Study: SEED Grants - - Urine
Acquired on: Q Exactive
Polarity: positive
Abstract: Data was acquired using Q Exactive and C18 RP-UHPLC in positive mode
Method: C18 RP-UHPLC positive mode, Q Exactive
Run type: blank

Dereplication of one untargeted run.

Spectrum(spectrum=1, z="1+", retention_time_s=344, parent_mz=127.0864, peaks=[(127.0865,100,"precursor"),(85.0761,85,"C4H9N2+ (C2H2O lost)"),(59.0608,83,"C2H7N2+ (C4H4O lost)"),(69.0338,31,"C4H5O+ (C2H6N2 lost)"),(68.0497,21,"C4H6N+ (C2H5NO lost)"),(58.0655,21,"C3H8N+ (C3H3NO lost)"),(86.0601,15,"C4H8NO+ (C2H3N lost)"),(99.0917,15,"C5H11N2+ (CO lost)"),(60.0448,8,"C2H6NO+ (C4H5N lost)"),(82.0653,6,"C5H8N+ (CH3NO lost)"),(85.0398,6,"C3H5N2O+ (C3H6 lost)"),(110.0601,5,"C6H8NO+ (NH3 lost)"),(86.0964,5),(84.0809,5,"C5H10N+ (HNCO lost)"),(84.0444,5,"C4H6NO+ (C2H5N lost)"),(109.0761,4,"C6H9N2+ (H2O lost)"),(86.0793,3),(110.0964,2),(70.0654,2),(84.0557,2)])
Call: The ion is C6H11N2O+. Confidence 1.00.

Spectrum(spectrum=2, z="1+", retention_time_s=349, parent_mz=165.1134, peaks=[(165.1136,100,"precursor"),(148.0868,71,"C8H10N3+ (NH3 lost)"),(83.0604,70,"C4H7N2+ (C4H6N2 lost)"),(124.0869,45,"C6H10N3+ (C2H3N lost)"),(125.0820,24,"C5H9N4+ (C3H4 lost)"),(107.0603,21,"C6H7N2+ (C2H6N2 lost)"),(59.0608,8,"C2H7N2+"),(123.0914,5,"C7H11N2+ (CH2N2 lost)"),(149.0820,5,"C7H9N4+ (CH4 lost)"),(125.0710,4),(66.0341,4,"C4H4N+ (C4H9N3 lost)"),(147.0916,3),(149.0707,3),(149.0908,2),(67.0294,2)])
Call: The ion is C8H13N4+. Confidence 1.00.

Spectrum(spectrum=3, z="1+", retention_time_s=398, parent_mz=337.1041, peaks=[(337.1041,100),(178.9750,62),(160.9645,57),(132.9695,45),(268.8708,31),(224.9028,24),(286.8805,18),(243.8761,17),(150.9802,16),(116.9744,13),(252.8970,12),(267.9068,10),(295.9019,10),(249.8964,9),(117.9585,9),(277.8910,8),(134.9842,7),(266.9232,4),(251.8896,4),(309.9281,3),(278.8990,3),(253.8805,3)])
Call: No confident match or formula.

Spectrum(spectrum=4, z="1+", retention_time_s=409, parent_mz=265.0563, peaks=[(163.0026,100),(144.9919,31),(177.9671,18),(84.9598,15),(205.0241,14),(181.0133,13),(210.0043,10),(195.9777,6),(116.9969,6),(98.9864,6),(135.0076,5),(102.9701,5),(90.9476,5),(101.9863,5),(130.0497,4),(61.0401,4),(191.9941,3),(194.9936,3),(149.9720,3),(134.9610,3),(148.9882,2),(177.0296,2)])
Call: Not annotated.

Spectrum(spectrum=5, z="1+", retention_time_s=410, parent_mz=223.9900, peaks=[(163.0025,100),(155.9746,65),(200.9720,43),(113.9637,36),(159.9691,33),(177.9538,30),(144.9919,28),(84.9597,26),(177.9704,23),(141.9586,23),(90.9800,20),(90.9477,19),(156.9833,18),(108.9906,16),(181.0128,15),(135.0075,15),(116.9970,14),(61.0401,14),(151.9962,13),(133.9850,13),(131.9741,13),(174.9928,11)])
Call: Unknown.

Spectrum(spectrum=6, z="1+", retention_time_s=420, parent_mz=136.0756, peaks=[(91.0542,100,"C7H7+ (CH3NO lost)"),(136.0755,58,"precursor"),(81.0700,24,"C6H9+ (C2HNO lost)"),(117.9594,18),(118.0649,17,"C8H8N+ (H2O lost)"),(55.9348,17),(76.9333,13),(61.0400,10),(73.0287,9),(56.9652,9),(90.9476,8),(57.0338,8,"C3H5O+ (C5H5N lost)"),(79.0544,8,"C6H7+ (C2H3NO lost)"),(55.0547,7,"C4H7+ (C4H3NO lost)"),(93.0699,7,"C7H9+ (HNCO lost)"),(122.0364,7),(116.9974,7),(125.9616,7),(107.0849,7),(55.0183,6,"C3H3O+ (C5H7N lost)"),(95.0603,6),(119.0493,6,"C8H7O+ (NH3 lost)")])
Call: The ion is C8H10NO+. Confidence 1.00.

Spectrum(spectrum=7, z="1+", retention_time_s=442, parent_mz=136.0756, peaks=[(91.0542,100,"C7H7+ (CH3NO lost)"),(136.0757,54,"precursor"),(109.0650,19,"C7H9O+ (HCN lost)"),(118.0649,17,"C8H8N+ (H2O lost)"),(81.0699,11,"C6H9+ (C2HNO lost)"),(79.0543,10,"C6H7+ (C2H3NO lost)"),(73.0287,10),(107.0855,10),(56.9653,8),(105.0698,8),(116.9970,7),(55.0182,7,"C3H3O+ (C5H7N lost)"),(72.9375,7),(93.0700,7,"C7H9+ (HNCO lost)"),(83.0491,7,"C5H7O+ (C3H3N lost)"),(101.0597,7),(61.0402,7),(57.0340,6,"C3H5O+ (C5H5N lost)"),(90.9474,6),(117.9591,5),(122.0356,5),(109.0759,5)])
Call: The ion is C8H10NO+. Confidence 1.00.

Spectrum(spectrum=8, z="1+", retention_time_s=457, parent_mz=136.0753, peaks=[(91.0543,100,"C7H7+ (CH3NO lost)"),(136.0761,47,"precursor"),(81.0700,21,"C6H9+ (C2HNO lost)"),(116.9969,17),(79.0544,16,"C6H7+ (C2H3NO lost)"),(57.0340,9,"C3H5O+ (C5H5N lost)"),(109.0647,9,"C7H9O+ (HCN lost)"),(55.0547,9,"C4H7+ (C4H3NO lost)"),(73.0287,8),(55.9349,8),(56.9653,8),(93.0697,8,"C7H9+ (HNCO lost)"),(107.0855,7),(118.0648,7,"C8H8N+ (H2O lost)"),(69.0339,7,"C4H5O+ (C4H5N lost)"),(101.0599,7),(90.9480,6),(109.0759,6),(67.0548,6,"C5H7+ (C3H3NO lost)"),(119.0491,5,"C8H7O+ (NH3 lost)"),(61.0401,5),(95.0857,5)])
Call: The ion is C8H10NO+. Confidence 1.00.

Spectrum(spectrum=9, z="1+", retention_time_s=476, parent_mz=136.0754, peaks=[(91.0542,100,"C7H7+ (CH3NO lost)"),(136.0755,62,"precursor"),(81.0698,19,"C6H9+ (C2HNO lost)"),(57.0340,16,"C3H5O+ (C5H5N lost)"),(109.0643,14,"C7H9O+ (HCN lost)"),(55.0184,8,"C3H3O+ (C5H7N lost)"),(93.0698,8,"C7H9+ (HNCO lost)"),(56.9652,8),(116.9974,7),(71.0496,7,"C4H7O+ (C4H3N lost)"),(109.0759,7),(90.9477,6),(107.0855,6),(118.0650,5,"C8H8N+ (H2O lost)"),(69.0338,5,"C4H5O+ (C4H5N lost)"),(105.0696,5),(83.0494,5,"C5H7O+ (C3H3N lost)"),(79.0542,5,"C6H7+ (C2H3NO lost)"),(61.0402,5),(95.0603,5),(101.0594,5),(95.0487,4,"C6H7O+ (C2H3N lost)")])
Call: The ion is C8H10NO+. Confidence 1.00.

Spectrum(spectrum=10, z="1+", retention_time_s=493, parent_mz=136.0755, peaks=[(91.0542,100,"C7H7+ (CH3NO lost)"),(136.0755,58,"precursor"),(81.0699,19,"C6H9+ (C2HNO lost)"),(109.0649,19,"C7H9O+ (HCN lost)"),(118.0651,17,"C8H8N+ (H2O lost)"),(56.9652,16),(116.9966,9),(93.0700,8,"C7H9+ (HNCO lost)"),(73.0285,7),(55.0182,7,"C3H3O+ (C5H7N lost)"),(57.0340,6,"C3H5O+ (C5H5N lost)"),(61.0401,6),(72.9374,6),(95.0603,5),(83.0492,5,"C5H7O+ (C3H3N lost)"),(109.0756,5),(79.0541,5,"C6H7+ (C2H3NO lost)"),(107.0851,4),(105.0697,4),(71.0494,4,"C4H7O+ (C4H3N lost)"),(121.9721,4),(101.0602,4)])
Call: The ion is C8H10NO+. Confidence 1.00.

Spectrum(spectrum=11, z="1+", retention_time_s=510, parent_mz=136.0756, peaks=[(91.0541,100,"C7H7+ (CH3NO lost)"),(136.0755,53,"precursor"),(81.0702,18,"C6H9+ (C2HNO lost)"),(118.0648,17,"C8H8N+ (H2O lost)"),(116.9969,16),(56.9653,15),(109.0648,10,"C7H9O+ (HCN lost)"),(55.0184,8,"C3H3O+ (C5H7N lost)"),(94.0651,7,"C6H8N+ (C2H2O lost)"),(57.0338,7,"C3H5O+ (C5H5N lost)"),(98.9862,7),(55.0547,7,"C4H7+ (C4H3NO lost)"),(105.0695,6),(73.0285,6),(79.0543,6,"C6H7+ (C2H3NO lost)"),(93.0700,6,"C7H9+ (HNCO lost)"),(107.0859,6),(71.0494,5,"C4H7O+ (C4H3N lost)"),(95.0605,5),(122.0368,5),(119.0165,4),(72.0447,4,"C3H6NO+ (C5H4 lost)")])
Call: The ion is C8H10NO+. Confidence 1.00.

Spectrum(spectrum=12, z="1+", retention_time_s=529, parent_mz=136.0757, peaks=[(91.0542,100,"C7H7+ (CH3NO lost)"),(136.0755,62,"precursor"),(81.0700,26,"C6H9+ (C2HNO lost)"),(109.0648,23,"C7H9O+ (HCN lost)"),(116.9969,18),(94.0650,8,"C6H8N+ (C2H2O lost)"),(79.0543,8,"C6H7+ (C2H3NO lost)"),(93.0698,8,"C7H9+ (HNCO lost)"),(118.0647,7,"C8H8N+ (H2O lost)"),(57.0340,7,"C3H5O+ (C5H5N lost)"),(92.0495,7,"C6H6N+ (C2H4O lost)"),(55.0183,7,"C3H3O+ (C5H7N lost)"),(107.0853,7),(105.0699,7),(55.0548,7,"C4H7+ (C4H3NO lost)"),(109.0762,6),(73.0283,6),(71.0492,6,"C4H7O+ (C4H3N lost)"),(98.9864,6),(119.0491,6,"C8H7O+ (NH3 lost)"),(81.0002,5),(56.9651,5)])
Call: The ion is C8H10NO+. Confidence 0.99.
